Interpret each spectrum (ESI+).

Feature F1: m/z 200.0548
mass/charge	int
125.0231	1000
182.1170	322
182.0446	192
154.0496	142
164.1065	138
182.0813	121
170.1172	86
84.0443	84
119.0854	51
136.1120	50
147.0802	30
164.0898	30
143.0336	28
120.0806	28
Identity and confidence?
Likely formula C8H9NO5 ([M+H]+, ion C8H10NO5+). Class: Carboxylic acids and derivatives. Observed at 7.3 min.
Assigned peaks: 182.0446 C8H8NO4+; 154.0496 C7H8NO3+; 125.0231 C6H5O3+; 84.0443 C4H6NO+
Possible structures for C8H9NO5 [M+H]+ (probability): 5-(Hydroxymethyl-2-furoyl)glycine, O=C(O)CNC(=O)c1ccc(CO)o1 32%; other 68%

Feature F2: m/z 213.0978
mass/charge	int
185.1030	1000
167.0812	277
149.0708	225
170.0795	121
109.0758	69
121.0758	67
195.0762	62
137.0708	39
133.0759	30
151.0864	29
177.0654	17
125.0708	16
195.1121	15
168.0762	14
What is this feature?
Likely formula C8H12N4O3 ([M+H]+, ion C8H13N4O3+). Class: Diazines. Observed at 7.3 min.
Assigned peaks: 185.1030 C7H13N4O2+; 170.0795 C6H10N4O2+•; 121.0758 C7H9N2+; 109.0758 C6H9N2+
Possible structures for C8H12N4O3 [M+H]+ (probability): CN(C=O)c1c(N)n(C)c(=O)n(C)c1=O 44%; other 56%

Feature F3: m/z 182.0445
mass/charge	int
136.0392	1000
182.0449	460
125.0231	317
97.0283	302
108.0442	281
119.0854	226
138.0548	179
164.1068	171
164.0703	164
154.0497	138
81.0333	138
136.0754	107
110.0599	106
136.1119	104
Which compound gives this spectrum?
Ion formula C8H8NO4+; adduct and structure open. Observed at 7.3 min.
Assigned peaks: 182.0449 precursor; 154.0497 C7H8NO3+; 138.0548 C7H8NO2+; 136.0392 C7H6NO2+; 125.0231 C6H5O3+; 110.0599 C6H8NO+; 108.0442 C6H6NO+; 97.0283 C5H5O2+; 81.0333 C5H5O+

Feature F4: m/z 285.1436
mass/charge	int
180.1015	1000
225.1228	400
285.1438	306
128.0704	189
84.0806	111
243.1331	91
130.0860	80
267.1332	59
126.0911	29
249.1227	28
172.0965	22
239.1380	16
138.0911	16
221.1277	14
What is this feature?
Ion formula C13H21N2O5+; adduct and structure open. Observed at 7.3 min.
Assigned peaks: 285.1438 precursor; 267.1332 C13H19N2O4+; 243.1331 C11H19N2O4+; 225.1228 C11H17N2O3+; 180.1015 C10H14NO2+; 130.0860 C6H12NO2+; 128.0704 C6H10NO2+; 84.0806 C5H10N+

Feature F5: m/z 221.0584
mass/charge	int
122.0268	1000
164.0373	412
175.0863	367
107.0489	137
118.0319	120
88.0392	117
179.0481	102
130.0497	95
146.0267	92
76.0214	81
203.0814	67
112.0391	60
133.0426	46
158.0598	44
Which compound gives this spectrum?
Ion formula C7H13N2O4S+; adduct and structure open. Class: Carboxylic acids and derivatives. Observed at 7.3 min.
Assigned peaks: 179.0481 C5H11N2O3S+; 164.0373 C5H10NO3S+; 146.0267 C5H8NO2S+; 133.0426 C4H9N2OS+; 130.0497 C5H8NO3+; 122.0268 C3H8NO2S+; 118.0319 C4H8NOS+; 112.0391 C5H6NO2+; 107.0489 C7H7O+; 88.0392 C3H6NO2+; 76.0214 C2H6NS+

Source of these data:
Organism or sample type: Homo sapiens
Preparation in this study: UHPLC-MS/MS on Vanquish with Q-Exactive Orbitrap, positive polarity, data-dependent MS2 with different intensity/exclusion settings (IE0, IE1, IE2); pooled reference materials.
Sample: material: urine; treatment: smokers; method: LC-MS/MS positive, data-dependent MS2 setting IE2
Dataset: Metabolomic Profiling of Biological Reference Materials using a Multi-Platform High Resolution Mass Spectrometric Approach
Keywords: Metabolomics, Biofluid
Repository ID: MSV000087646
